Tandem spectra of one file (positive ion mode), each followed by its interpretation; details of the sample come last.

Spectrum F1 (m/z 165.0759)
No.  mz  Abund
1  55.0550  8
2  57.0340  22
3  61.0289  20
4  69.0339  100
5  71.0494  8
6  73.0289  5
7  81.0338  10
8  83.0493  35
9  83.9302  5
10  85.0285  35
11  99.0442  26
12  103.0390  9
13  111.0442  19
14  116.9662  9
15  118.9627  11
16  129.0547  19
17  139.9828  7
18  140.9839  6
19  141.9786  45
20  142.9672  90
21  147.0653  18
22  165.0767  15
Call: Composition C6H13O5+; not identified further. Retention time: 0.1 min.
Annotated peaks: m/z 165.0767 C6H13O5+ (precursor); m/z 147.0653 C6H11O4+ (loss of H2O); m/z 129.0547 C6H9O3+ (loss of 2 H2O); m/z 111.0442 C6H7O2+ (loss of 3 H2O); m/z 103.0390 C4H7O3+ (loss of C2H6O2); m/z 99.0442 C5H7O2+ (loss of CH6O3); m/z 85.0285 C4H5O2+ (loss of C2H8O3); m/z 83.0493 C5H7O+ (loss of CH6O4); m/z 81.0338 C5H5O+ (loss of CH8O4); m/z 73.0289 C3H5O2+ (loss of C3H8O3); m/z 71.0494 C4H7O+ (loss of C2H6O4); m/z 69.0339 C4H5O+ (loss of C2H8O4); m/z 61.0289 C2H5O2+; m/z 57.0340 C3H5O+; m/z 55.0550 C4H7+

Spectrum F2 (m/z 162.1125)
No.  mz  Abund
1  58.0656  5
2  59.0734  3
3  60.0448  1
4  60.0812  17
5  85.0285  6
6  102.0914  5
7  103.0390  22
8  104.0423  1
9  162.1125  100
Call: Composition C7H16NO3+; not identified further. Retention time: 0.2 min.
Annotated peaks: m/z 162.1125 C7H16NO3+ (precursor); m/z 103.0390 C4H7O3+ (loss of C3H9N); m/z 102.0914 C5H12NO+ (loss of C2H4O2); m/z 85.0285 C4H5O2+ (loss of C3H11NO); m/z 60.0812 C3H10N+; m/z 58.0656 C3H8N+

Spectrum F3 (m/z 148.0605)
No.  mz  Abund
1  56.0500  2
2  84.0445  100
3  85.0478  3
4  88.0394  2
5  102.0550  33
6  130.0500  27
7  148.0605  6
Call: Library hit: glutamic acid; C5H9NO4; [M+H]+; NC(CCC(=O)O)C(=O)O. Compound class: Organic acids and derivatives > Carboxylic acids and derivatives. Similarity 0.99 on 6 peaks. Retention time: 0.3 min.
Annotated peaks: m/z 148.0605 C5H10NO4+ (precursor); m/z 130.0500 C5H8NO3+ (loss of H2O); m/z 102.0550 C4H8NO2+ (loss of CH2O2); m/z 84.0445 C4H6NO+ (loss of CH2O2 + H2O); m/z 56.0500 C3H6N+ (loss of C2H4O4)

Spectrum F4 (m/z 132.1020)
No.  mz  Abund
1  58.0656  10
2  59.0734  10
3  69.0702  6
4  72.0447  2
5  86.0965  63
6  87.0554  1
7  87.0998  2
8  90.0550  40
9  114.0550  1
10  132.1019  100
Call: Composition C6H14NO2+; not identified further. Likely class: Carboxylic acids and derivatives. Retention time: 0.3 min.
Annotated peaks: m/z 132.1019 C6H14NO2+ (precursor); m/z 90.0550 C3H8NO2+ (loss of C3H6); m/z 86.0965 C5H12N+ (loss of CH2O2); m/z 69.0702 C5H9+ (loss of CH5NO2); m/z 58.0656 C3H8N+ (loss of C3H6O2)

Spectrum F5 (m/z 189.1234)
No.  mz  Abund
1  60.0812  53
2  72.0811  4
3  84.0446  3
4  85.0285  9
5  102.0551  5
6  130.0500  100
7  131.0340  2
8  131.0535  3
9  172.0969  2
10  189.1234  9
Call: Composition C8H17N2O3+; not identified further. Retention time: 0.3 min.
Annotated peaks: m/z 189.1234 C8H17N2O3+ (precursor); m/z 130.0500 C5H8NO3+ (loss of C3H9N); m/z 102.0551 C4H8NO2+ (loss of C4H9NO); m/z 85.0285 C4H5O2+; m/z 72.0811 C4H10N+; m/z 60.0812 C3H10N+
Structure candidates, most likely first: 0.30 DIBOA tetrahexose, C[N+](C)(C)C(CCC(N)=O)C(=O)[O-] as [M]+; 0.04 C[N+](C)(C)CC(CC(N)=O)C(=O)O as [M]+ (in silico); 0.66 other

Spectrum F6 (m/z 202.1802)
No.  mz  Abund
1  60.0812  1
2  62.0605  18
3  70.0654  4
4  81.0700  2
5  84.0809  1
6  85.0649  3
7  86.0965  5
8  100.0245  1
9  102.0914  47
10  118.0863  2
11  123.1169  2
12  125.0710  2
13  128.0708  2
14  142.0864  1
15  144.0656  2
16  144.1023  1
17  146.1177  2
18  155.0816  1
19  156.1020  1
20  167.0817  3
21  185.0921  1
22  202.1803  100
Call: C11H23NO2, [M+H]+: 4-Hydroxy-1-(2-hydroxyethyl)-2,2,6,6-tetramethylpiperidine or an isomer (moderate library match). CC1(C)CC(O)CC(C)(C)N1CCO. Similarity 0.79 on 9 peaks. Retention time: 0.3 min.
Annotated peaks: m/z 202.1803 C11H24NO2+ (precursor); m/z 146.1177 C7H16NO2+ (loss of C4H8); m/z 123.1169 C9H15+ (loss of C2H9NO2); m/z 102.0914 C5H12NO+; m/z 85.0649 C5H9O+; m/z 84.0809 C5H10N+; m/z 81.0700 C6H9+; m/z 62.0605 C2H8NO+

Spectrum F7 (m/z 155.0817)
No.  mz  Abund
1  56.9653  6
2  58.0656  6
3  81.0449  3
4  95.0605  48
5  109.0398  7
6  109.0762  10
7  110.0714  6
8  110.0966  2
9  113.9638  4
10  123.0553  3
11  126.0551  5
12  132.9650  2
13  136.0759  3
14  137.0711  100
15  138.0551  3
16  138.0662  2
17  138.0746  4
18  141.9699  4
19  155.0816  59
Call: Ion C7H11N2O2+, likely [M+H]+ of C7H10N2O2; structure open. Retention time: 0.4 min.
Annotated peaks: m/z 155.0816 C7H11N2O2+ (precursor); m/z 137.0711 C7H9N2O+ (loss of H2O); m/z 126.0551 C6H8NO2+ (loss of CH3N); m/z 109.0762 C6H9N2+ (loss of CH2O2); m/z 109.0398 C5H5N2O+ (loss of C2H6O); m/z 95.0605 C5H7N2+ (loss of C2H4O2); m/z 58.0656 C3H8N+ (loss of C4H3NO2)
Structure candidates for C7H10N2O2 [M+H]+, most likely first: 0.13 3-(1-methylimidazol-4-yl)propanoic acid, Cn1cnc(CCC(=O)O)c1; 0.87 other

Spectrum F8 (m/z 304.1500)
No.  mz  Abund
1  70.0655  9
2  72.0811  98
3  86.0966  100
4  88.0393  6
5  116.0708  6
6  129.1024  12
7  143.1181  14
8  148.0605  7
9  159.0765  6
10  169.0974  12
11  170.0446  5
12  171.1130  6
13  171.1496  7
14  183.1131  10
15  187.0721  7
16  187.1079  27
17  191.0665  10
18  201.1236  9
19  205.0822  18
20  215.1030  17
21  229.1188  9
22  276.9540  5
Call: Ion C12H22N3O6+, likely [M+H]+ of C12H21N3O6; structure open. Retention time: 0.4 min.
Annotated peaks: m/z 229.1188 C10H17N2O4+ (loss of C2H5NO2); m/z 215.1030 C9H15N2O4+ (loss of C3H7NO2); m/z 205.0822 C7H13N2O5+ (loss of C5H9NO); m/z 201.1236 C9H17N2O3+; m/z 191.0665 C6H11N2O5+; m/z 187.1079 C8H15N2O3+; m/z 187.0721 C7H11N2O4+; m/z 183.1131 C9H15N2O2+; m/z 171.1496 C9H19N2O+; m/z 171.1130 C8H15N2O2+; m/z 170.0446 C7H8NO4+; m/z 169.0974 C8H13N2O2+; m/z 159.0765 C6H11N2O3+; m/z 148.0605 C5H10NO4+; m/z 143.1181 C7H15N2O+; m/z 129.1024 C6H13N2O+; m/z 116.0708 C5H10NO2+; m/z 88.0393 C3H6NO2+; m/z 86.0966 C5H12N+; m/z 72.0811 C4H10N+; m/z 70.0655 C4H8N+
Structure candidates for C12H21N3O6 [M+H]+, most likely first: 0.10 Val-Ala-Asp, CC(NC(=O)C(N)C(C)C)C(=O)NC(CC(=O)O)C(=O)O; 0.04 Gly-Ile-Asp, CCC(C)C(NC(=O)CN)C(=O)NC(CC(=O)O)C(=O)O; 0.86 other

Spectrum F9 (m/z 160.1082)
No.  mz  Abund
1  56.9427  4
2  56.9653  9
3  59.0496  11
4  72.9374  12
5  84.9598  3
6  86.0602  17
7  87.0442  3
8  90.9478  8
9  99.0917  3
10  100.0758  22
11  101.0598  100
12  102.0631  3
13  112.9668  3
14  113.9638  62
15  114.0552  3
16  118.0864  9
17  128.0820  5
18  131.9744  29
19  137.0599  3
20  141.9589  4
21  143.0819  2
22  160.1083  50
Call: Ion C6H14N3O2+, likely [M+H]+ of C6H13N3O2; structure open. Likely class: Carboxylic acids and derivatives. Retention time: 0.4 min.
Annotated peaks: m/z 160.1083 C6H14N3O2+ (precursor); m/z 128.0820 C5H10N3O+ (loss of CH4O); m/z 118.0864 C5H12NO2+ (loss of CH2N2); m/z 101.0598 C5H9O2+ (loss of CH5N3); m/z 100.0758 C5H10NO+ (loss of CH4N2O); m/z 86.0602 C4H8NO+ (loss of C2H6N2O); m/z 59.0496 C3H7O+
Structure candidates for C6H13N3O2 [M+H]+, most likely first: 0.35 Guanidinobutyric acid methyl ester, COC(=O)CCCNC(=N)N; 0.65 other

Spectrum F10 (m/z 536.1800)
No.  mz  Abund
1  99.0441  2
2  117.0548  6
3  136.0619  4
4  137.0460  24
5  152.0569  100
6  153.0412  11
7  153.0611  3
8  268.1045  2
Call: No confident match or formula. Retention time: 0.4 min.

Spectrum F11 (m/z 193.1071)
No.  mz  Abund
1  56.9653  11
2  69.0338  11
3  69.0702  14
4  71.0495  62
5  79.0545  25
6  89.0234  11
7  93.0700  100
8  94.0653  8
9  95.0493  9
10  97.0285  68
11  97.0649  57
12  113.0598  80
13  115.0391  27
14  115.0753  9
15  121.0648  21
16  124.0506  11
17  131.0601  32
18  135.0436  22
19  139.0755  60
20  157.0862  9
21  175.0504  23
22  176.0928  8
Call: Ion C8H17O5+, likely [M+H]+ of C8H16O5; structure open. Retention time: 0.4 min.
Annotated peaks: m/z 157.0862 C8H13O3+ (loss of 2 H2O); m/z 139.0755 C8H11O2+ (loss of 3 H2O); m/z 121.0648 C8H9O+ (loss of H8O4); m/z 115.0753 C6H11O2+ (loss of C2H6O3); m/z 115.0391 C5H7O3+ (loss of C3H10O2); m/z 113.0598 C6H9O2+ (loss of C2H8O3); m/z 97.0649 C6H9O+ (loss of C2H8O4); m/z 97.0285 C5H5O2+ (loss of C3H12O3); m/z 95.0493 C6H7O+ (loss of C2H10O4); m/z 93.0700 C7H9+; m/z 89.0234 C3H5O3+; m/z 79.0545 C6H7+; m/z 71.0495 C4H7O+; m/z 69.0702 C5H9+; m/z 69.0338 C4H5O+
Structure candidates for C8H16O5 [M+H]+, most likely first: 0.19 3,5,7-trihydroxyoctanoic acid, CC(O)CC(O)CC(O)CC(=O)O (in silico); 0.81 other

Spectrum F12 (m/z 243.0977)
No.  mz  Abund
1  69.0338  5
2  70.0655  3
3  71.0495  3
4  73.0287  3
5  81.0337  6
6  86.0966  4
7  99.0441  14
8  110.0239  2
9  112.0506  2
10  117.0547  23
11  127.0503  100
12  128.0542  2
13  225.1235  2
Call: Putatively Thymidine (C10H14N2O5, [M+H]+): Cc1cn(C2CC(O)C(CO)O2)c(=O)nc1O. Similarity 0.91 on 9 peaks. Retention time: 0.5 min.
Annotated peaks: m/z 127.0503 C5H7N2O2+ (*n1cc(C)c(O)nc1=O); m/z 117.0547 C5H9O3+ (*C1CC(O)C(CO)O1); m/z 110.0239 C5H4NO2+; m/z 99.0441 C5H7O2+; m/z 81.0337 C5H5O+; m/z 73.0287 C3H5O2+; m/z 71.0495 C4H7O+; m/z 69.0338 C4H5O+

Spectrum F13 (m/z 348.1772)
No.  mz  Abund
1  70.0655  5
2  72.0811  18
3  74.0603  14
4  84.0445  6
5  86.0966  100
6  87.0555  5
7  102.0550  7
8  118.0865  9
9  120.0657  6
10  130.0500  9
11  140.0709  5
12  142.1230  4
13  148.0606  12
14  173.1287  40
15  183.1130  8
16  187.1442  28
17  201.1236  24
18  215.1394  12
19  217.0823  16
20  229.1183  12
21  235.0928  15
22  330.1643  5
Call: Ion C14H26N3O7+, likely [M+H]+ of C14H25N3O7; structure open. Likely class: Polypeptides. Retention time: 0.5 min.
Annotated peaks: m/z 235.0928 C8H15N2O6+; m/z 229.1183 C10H17N2O4+; m/z 217.0823 C8H13N2O5+; m/z 215.1394 C10H19N2O3+; m/z 201.1236 C9H17N2O3+; m/z 187.1442 C9H19N2O2+; m/z 183.1130 C9H15N2O2+; m/z 173.1287 C8H17N2O2+; m/z 148.0606 C5H10NO4+; m/z 142.1230 C8H16NO+; m/z 140.0709 C7H10NO2+; m/z 130.0500 C5H8NO3+; m/z 120.0657 C4H10NO3+; m/z 118.0865 C5H12NO2+; m/z 102.0550 C4H8NO2+; m/z 87.0555 C3H7N2O+; m/z 86.0966 C5H12N+; m/z 84.0445 C4H6NO+; m/z 74.0603 C3H8NO+; m/z 72.0811 C4H10N+; m/z 70.0655 C4H8N+
Structure candidates for C14H25N3O7 [M+H]+, most likely first: 0.14 Leu-Ser-Glu, CC(C)CC(N)C(=O)NC(CO)C(=O)NC(CCC(=O)O)C(=O)O; 0.86 other

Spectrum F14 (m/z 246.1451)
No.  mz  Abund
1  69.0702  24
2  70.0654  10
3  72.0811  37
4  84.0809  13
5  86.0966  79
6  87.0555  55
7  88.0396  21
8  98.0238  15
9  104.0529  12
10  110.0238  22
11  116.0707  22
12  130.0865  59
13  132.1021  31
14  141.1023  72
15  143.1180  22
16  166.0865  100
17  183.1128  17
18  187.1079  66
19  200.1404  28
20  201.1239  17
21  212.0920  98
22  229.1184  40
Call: Ion C10H20N3O4+, likely [M+H]+ of C10H19N3O4; structure open. Likely class: Carboxylic acids and derivatives. Retention time: 0.5 min.
Annotated peaks: m/z 229.1184 C10H17N2O4+ (loss of NH3); m/z 201.1239 C9H17N2O3+ (loss of CH3NO); m/z 200.1404 C9H18N3O2+ (loss of CH2O2); m/z 187.1079 C8H15N2O3+ (loss of C2H5NO); m/z 183.1128 C9H15N2O2+ (loss of CH5NO2); m/z 166.0865 C9H12NO2+ (loss of CH8N2O2); m/z 143.1180 C7H15N2O+; m/z 141.1023 C7H13N2O+; m/z 132.1021 C6H14NO2+; m/z 130.0865 C6H12NO2+; m/z 116.0707 C5H10NO2+; m/z 110.0238 C5H4NO2+; m/z 98.0238 C4H4NO2+; m/z 88.0396 C3H6NO2+; m/z 87.0555 C3H7N2O+; m/z 86.0966 C5H12N+; m/z 84.0809 C5H10N+; m/z 72.0811 C4H10N+; m/z 70.0654 C4H8N+; m/z 69.0702 C5H9+
Structure candidates for C10H19N3O4 [M+H]+, most likely first: 0.18 Asparaginyl-Isoleucine, CCC(C)C(NC(=O)C(N)CC(N)=O)C(=O)O; 0.04 Asn-Leu, CC(C)CC(NC(=O)C(N)CC(N)=O)C(=O)O; 0.78 other

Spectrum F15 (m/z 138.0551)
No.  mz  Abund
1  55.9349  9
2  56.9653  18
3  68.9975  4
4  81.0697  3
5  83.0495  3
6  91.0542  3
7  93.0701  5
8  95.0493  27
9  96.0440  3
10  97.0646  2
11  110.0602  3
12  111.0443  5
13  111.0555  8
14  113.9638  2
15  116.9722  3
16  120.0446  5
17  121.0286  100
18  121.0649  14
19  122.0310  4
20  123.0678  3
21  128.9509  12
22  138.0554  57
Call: Composition C7H8NO2+; not identified further. Retention time: 0.5 min.
Annotated peaks: m/z 138.0554 C7H8NO2+ (precursor); m/z 121.0286 C7H5O2+ (loss of NH3); m/z 120.0446 C7H6NO+ (loss of H2O); m/z 111.0443 C6H7O2+ (loss of HCN); m/z 95.0493 C6H7O+ (loss of HNCO)

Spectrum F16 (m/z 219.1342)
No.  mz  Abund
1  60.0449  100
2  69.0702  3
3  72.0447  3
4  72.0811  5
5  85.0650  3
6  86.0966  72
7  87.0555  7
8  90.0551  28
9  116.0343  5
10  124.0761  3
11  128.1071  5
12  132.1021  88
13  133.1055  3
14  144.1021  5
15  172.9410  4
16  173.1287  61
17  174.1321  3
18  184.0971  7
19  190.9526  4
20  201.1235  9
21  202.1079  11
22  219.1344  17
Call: C9H18N2O4, seen as [M+H]+. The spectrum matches Serylleucine, CC(C)CC(NC(=O)C(N)CO)C(=O)O (MSI level 2). A positional isomer or stereoisomer could give the same spectrum. Compound class: Organic acids and derivatives > Carboxylic acids and derivatives. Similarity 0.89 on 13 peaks. Retention time: 0.5 min.
Annotated peaks: m/z 219.1344 C9H19N2O4+ (precursor); m/z 202.1079 C9H16NO4+ (loss of NH3); m/z 201.1235 C9H17N2O3+ (loss of H2O); m/z 184.0971 C9H14NO3+ (loss of H2O + NH3); m/z 173.1287 C8H17N2O2+ (loss of CH2O2); m/z 132.1021 C6H14NO2+ (loss of C3H5NO2); m/z 128.1071 C7H14NO+ (loss of C2H5NO3); m/z 90.0551 C3H8NO2+; m/z 87.0555 C3H7N2O+; m/z 86.0966 C5H12N+; m/z 72.0811 C4H10N+; m/z 60.0449 C2H6NO+

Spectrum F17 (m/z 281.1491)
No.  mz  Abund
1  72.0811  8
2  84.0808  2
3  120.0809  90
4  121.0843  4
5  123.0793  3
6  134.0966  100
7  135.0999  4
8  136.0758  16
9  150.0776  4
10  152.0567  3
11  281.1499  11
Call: Ion C14H21N2O4+, likely [M+H]+ of C14H20N2O4; structure open. Likely class: Carboxylic acids and derivatives. Retention time: 0.5 min.
Annotated peaks: m/z 281.1499 C14H21N2O4+ (precursor); m/z 136.0758 C8H10NO+; m/z 134.0966 C9H12N+; m/z 120.0809 C8H10N+; m/z 72.0811 C4H10N+
Structure candidates for C14H20N2O4 [M+H]+, most likely first: 0.11 Val-Tyr, CC(C)C(N)C(=O)NC(Cc1ccc(O)cc1)C(=O)O; 0.89 other

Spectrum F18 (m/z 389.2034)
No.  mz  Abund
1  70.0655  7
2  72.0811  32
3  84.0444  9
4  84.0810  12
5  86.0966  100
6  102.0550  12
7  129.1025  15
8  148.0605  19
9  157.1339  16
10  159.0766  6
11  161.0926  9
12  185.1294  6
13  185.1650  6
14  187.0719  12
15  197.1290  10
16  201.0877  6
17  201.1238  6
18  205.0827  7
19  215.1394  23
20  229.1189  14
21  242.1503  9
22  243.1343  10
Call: Ion C16H29N4O7+, likely [M+H]+ of C16H28N4O7; structure open. Retention time: 0.6 min.
Annotated peaks: m/z 243.1343 C11H19N2O4+; m/z 242.1503 C11H20N3O3+; m/z 229.1189 C10H17N2O4+; m/z 215.1394 C10H19N2O3+; m/z 205.0827 C7H13N2O5+; m/z 201.1238 C9H17N2O3+; m/z 201.0877 C8H13N2O4+; m/z 197.1290 C10H17N2O2+; m/z 187.0719 C7H11N2O4+; m/z 185.1650 C10H21N2O+; m/z 185.1294 C9H17N2O2+; m/z 161.0926 C6H13N2O3+; m/z 159.0766 C6H11N2O3+; m/z 157.1339 C8H17N2O+; m/z 148.0605 C5H10NO4+; m/z 129.1025 C6H13N2O+; m/z 102.0550 C4H8NO2+; m/z 86.0966 C5H12N+; m/z 84.0810 C5H10N+; m/z 84.0444 C4H6NO+; m/z 72.0811 C4H10N+; m/z 70.0655 C4H8N+

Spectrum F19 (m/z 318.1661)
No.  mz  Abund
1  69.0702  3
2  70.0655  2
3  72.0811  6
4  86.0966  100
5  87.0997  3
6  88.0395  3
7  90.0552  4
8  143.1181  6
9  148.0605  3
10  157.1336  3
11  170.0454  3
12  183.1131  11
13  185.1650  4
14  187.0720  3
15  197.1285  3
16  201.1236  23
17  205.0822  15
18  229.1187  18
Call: Ion C13H24N3O6+, likely [M+H]+ of C13H23N3O6; structure open. Likely class: Polypeptides. Retention time: 0.6 min.
Annotated peaks: m/z 229.1187 C10H17N2O4+ (loss of C3H7NO2); m/z 205.0822 C7H13N2O5+; m/z 201.1236 C9H17N2O3+; m/z 185.1650 C10H21N2O+; m/z 183.1131 C9H15N2O2+; m/z 143.1181 C7H15N2O+; m/z 86.0966 C5H12N+; m/z 72.0811 C4H10N+
Structure candidates for C13H23N3O6 [M+H]+, most likely first: 0.43 Ile-Asp-Ala, CCC(C)C(N)C(=O)NC(CC(=O)O)C(=O)NC(C)C(=O)O; 0.09 Leu-Asp-Ala, CC(C)CC(N)C(=O)NC(CC(=O)O)C(=O)NC(C)C(=O)O; 0.48 other

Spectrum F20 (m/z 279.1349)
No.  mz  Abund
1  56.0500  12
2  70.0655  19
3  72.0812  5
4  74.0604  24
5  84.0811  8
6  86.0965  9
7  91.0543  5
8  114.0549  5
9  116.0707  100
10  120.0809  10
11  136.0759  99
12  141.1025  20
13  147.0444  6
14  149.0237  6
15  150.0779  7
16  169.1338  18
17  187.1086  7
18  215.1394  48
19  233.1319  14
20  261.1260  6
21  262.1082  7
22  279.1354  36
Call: Formula C14H18N2O4, ion [M+H]+. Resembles tyrosyl-proline (NC(Cc1ccc(O)cc1)C(=O)N1CCCC1C(=O)O) but not peak for peak; possibly an isomer. Class: Organic acids and derivatives > Carboxylic acids and derivatives. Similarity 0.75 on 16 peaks. Retention time: 0.6 min.
Annotated peaks: m/z 279.1354 C14H19N2O4+ (precursor); m/z 262.1082 C14H16NO4+ (loss of NH3); m/z 149.0237 C8H5O3+; m/z 147.0444 C9H7O2+; m/z 136.0759 C8H10NO+; m/z 120.0809 C8H10N+; m/z 116.0707 C5H10NO2+; m/z 114.0549 C5H8NO2+; m/z 91.0543 C7H7+; m/z 86.0965 C5H12N+; m/z 84.0811 C5H10N+; m/z 72.0812 C4H10N+; m/z 70.0655 C4H8N+

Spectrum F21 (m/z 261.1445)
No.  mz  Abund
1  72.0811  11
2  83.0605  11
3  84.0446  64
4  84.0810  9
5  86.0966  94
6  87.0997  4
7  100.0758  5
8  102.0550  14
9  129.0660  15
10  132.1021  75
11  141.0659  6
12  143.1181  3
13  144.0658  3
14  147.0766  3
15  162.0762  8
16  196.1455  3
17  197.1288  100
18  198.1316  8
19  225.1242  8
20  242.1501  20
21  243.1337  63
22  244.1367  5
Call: Ion C11H21N2O5+, likely [M+H]+ of C11H20N2O5; structure open. Likely class: Carboxylic acids and derivatives. Retention time: 0.6 min.
Annotated peaks: m/z 243.1337 C11H19N2O4+ (loss of H2O); m/z 225.1242 C11H17N2O3+ (loss of 2 H2O); m/z 197.1288 C10H17N2O2+ (loss of CH2O2 + H2O); m/z 162.0762 C6H12NO4+ (loss of C5H9NO); m/z 141.0659 C6H9N2O2+; m/z 132.1021 C6H14NO2+; m/z 129.0660 C5H9N2O2+; m/z 102.0550 C4H8NO2+; m/z 100.0758 C5H10NO+; m/z 86.0966 C5H12N+; m/z 84.0810 C5H10N+; m/z 84.0446 C4H6NO+; m/z 83.0605 C4H7N2+; m/z 72.0811 C4H10N+
Structure candidates for C11H20N2O5 [M+H]+, most likely first: 0.43 glutamylisoleucine, CCC(C)C(NC(=O)C(N)CCC(=O)O)C(=O)O; 0.03 Glu-Leu, CC(C)CC(NC(=O)C(N)CCC(=O)O)C(=O)O; 0.03 gamma-Glu-Ile, CCC(C)C(NC(=O)CCC(N)C(=O)O)C(=O)O; 0.51 other

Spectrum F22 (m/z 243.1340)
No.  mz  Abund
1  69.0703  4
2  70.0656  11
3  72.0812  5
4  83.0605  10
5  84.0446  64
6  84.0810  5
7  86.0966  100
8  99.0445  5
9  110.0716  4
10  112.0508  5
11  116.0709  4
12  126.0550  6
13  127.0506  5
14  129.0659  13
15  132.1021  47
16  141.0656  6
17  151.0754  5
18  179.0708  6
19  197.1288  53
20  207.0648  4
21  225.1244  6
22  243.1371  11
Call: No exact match. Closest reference: Pyroglutamylvaline, CC(C)C(NC(=O)C1CCC(=O)N1)C(=O)O ([M+H]+ 229.1183), shifted by +14.0157 (+CH2). (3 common, 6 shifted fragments) Ion C11H19N2O4+, neutral C11H18N2O4. Treat the relationship as a lead only. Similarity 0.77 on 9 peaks. May be an in-source fragment of F21. Retention time: 0.6 min.
Annotated peaks: m/z 225.1244 C11H17N2O3+ (loss of H2O); m/z 197.1288 C10H17N2O2+ (loss of CH2O2); m/z 132.1021 C6H14NO2+; m/z 129.0659 C5H9N2O2+; m/z 116.0709 C5H10NO2+; m/z 86.0966 C5H12N+; m/z 84.0810 C5H10N+; m/z 84.0446 C4H6NO+; m/z 72.0812 C4H10N+; m/z 70.0656 C4H8N+; m/z 69.0703 C5H9+

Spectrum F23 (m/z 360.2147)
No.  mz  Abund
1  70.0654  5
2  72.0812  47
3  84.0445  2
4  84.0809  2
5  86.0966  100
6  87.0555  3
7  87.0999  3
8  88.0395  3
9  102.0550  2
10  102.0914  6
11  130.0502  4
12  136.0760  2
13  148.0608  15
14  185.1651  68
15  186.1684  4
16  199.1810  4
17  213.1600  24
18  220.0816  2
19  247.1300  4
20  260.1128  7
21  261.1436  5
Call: Ion C16H30N3O6+, likely [M+H]+ of C16H29N3O6; structure open. Likely class: Polypeptides. Retention time: 0.6 min.
Annotated peaks: m/z 261.1436 C11H21N2O5+ (loss of C5H9NO); m/z 260.1128 C11H18NO6+; m/z 247.1300 C10H19N2O5+; m/z 213.1600 C11H21N2O2+; m/z 185.1651 C10H21N2O+; m/z 148.0608 C5H10NO4+; m/z 130.0502 C5H8NO3+; m/z 102.0914 C5H12NO+; m/z 86.0966 C5H12N+; m/z 72.0812 C4H10N+; m/z 70.0654 C4H8N+
Structure candidates for C16H29N3O6 [M+H]+, most likely first: 0.48 Ile-Val-Glu, CCC(C)C(N)C(=O)NC(C(=O)NC(CCC(=O)O)C(=O)O)C(C)C; 0.06 Leu-Val-Glu, CC(C)CC(N)C(=O)NC(C(=O)NC(CCC(=O)O)C(=O)O)C(C)C; 0.04 Val-Ile-Glu, CCC(C)C(NC(=O)C(N)C(C)C)C(=O)NC(CCC(=O)O)C(=O)O; 0.42 other

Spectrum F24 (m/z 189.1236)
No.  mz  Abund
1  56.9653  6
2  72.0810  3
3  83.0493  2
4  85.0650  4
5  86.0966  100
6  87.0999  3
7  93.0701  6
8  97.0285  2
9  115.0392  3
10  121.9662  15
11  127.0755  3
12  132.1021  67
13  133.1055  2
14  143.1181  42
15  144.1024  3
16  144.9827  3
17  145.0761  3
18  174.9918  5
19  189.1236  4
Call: Ion C8H17N2O3+, likely [M+H]+ of C8H16N2O3; structure open. Likely class: Carboxylic acids and derivatives. Retention time: 0.6 min.
Annotated peaks: m/z 189.1236 C8H17N2O3+ (precursor); m/z 143.1181 C7H15N2O+ (loss of CH2O2); m/z 132.1021 C6H14NO2+ (loss of C2H3NO); m/z 93.0701 C7H9+ (loss of CH8N2O3); m/z 86.0966 C5H12N+; m/z 85.0650 C5H9O+
Structure candidates for C8H16N2O3 [M+H]+, most likely first: 0.21 Gly-Leu, CC(C)CC(NC(=O)CN)C(=O)O; 0.16 Gly-Ile, CCC(C)C(NC(=O)CN)C(=O)O; 0.63 other

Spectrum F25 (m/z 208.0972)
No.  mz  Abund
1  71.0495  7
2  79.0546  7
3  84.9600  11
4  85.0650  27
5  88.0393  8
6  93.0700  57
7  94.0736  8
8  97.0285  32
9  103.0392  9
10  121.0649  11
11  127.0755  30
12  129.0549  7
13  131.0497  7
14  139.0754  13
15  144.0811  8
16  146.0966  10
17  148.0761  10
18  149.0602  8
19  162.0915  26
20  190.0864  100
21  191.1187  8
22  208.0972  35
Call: Composition C11H14NO3+; not identified further. May be an in-source fragment. Retention time: 0.6 min.
Annotated peaks: m/z 208.0972 C11H14NO3+ (precursor); m/z 190.0864 C11H12NO2+ (loss of H2O); m/z 162.0915 C10H12NO+ (loss of CH2O2); m/z 149.0602 C9H9O2+ (loss of C2H5NO); m/z 148.0761 C9H10NO+ (loss of C2H4O2); m/z 146.0966 C10H12N+ (loss of CH2O3); m/z 144.0811 C10H10N+ (loss of CH2O2 + H2O); m/z 139.0754 C8H11O2+ (loss of C3H3NO); m/z 131.0497 C9H7O+ (loss of C2H7NO2); m/z 129.0549 C6H9O3+ (loss of C5H5N); m/z 127.0755 C7H11O2+ (loss of C4H3NO); m/z 121.0649 C8H9O+ (loss of C3H5NO2); m/z 103.0392 C4H7O3+; m/z 97.0285 C5H5O2+; m/z 93.0700 C7H9+; m/z 88.0393 C3H6NO2+; m/z 85.0650 C5H9O+; m/z 79.0546 C6H7+; m/z 71.0495 C4H7O+

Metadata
Source given for the study: environmental samples
Acquired on: Q Exactive
Preparation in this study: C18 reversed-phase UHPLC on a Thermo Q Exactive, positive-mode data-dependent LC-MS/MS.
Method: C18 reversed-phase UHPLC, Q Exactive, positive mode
Dataset: EMP 500 Metabolomics
